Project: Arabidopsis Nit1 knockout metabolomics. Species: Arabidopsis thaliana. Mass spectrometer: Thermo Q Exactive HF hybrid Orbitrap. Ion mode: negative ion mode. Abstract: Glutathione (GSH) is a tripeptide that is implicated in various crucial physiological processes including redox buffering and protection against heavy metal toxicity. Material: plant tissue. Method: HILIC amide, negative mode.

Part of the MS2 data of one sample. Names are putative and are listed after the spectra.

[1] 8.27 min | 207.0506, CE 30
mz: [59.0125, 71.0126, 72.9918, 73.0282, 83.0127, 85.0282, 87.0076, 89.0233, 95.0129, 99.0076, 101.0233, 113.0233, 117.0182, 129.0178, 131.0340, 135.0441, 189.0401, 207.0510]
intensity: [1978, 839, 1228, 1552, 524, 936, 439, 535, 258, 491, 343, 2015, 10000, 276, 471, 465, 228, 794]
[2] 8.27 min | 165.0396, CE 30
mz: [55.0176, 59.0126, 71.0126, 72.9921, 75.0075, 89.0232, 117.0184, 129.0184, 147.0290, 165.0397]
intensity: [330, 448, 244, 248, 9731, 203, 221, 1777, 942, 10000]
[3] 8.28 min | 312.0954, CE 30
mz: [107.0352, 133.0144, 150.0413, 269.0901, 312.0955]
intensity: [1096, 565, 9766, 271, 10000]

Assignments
1 (207.0506): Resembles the [M-H]- spectrum of sorbosonic acid (O=C(O)C(=O)C(O)C(O)C(O)CO, m/z 193.0354); the precursor differs by +CH2. Likely C7H12O7, observed as [M-H]-. Reads as one more CH2 (methylated form or homolog). The link is tentative.
2 (165.0396): Ion formula C5H9O6-; adduct and structure open. Class: Organooxygen compounds.
3 (312.0954): Ion C11H14N5O6-, likely [M-H]- of C11H15N5O6; structure open. (p = 0.99)
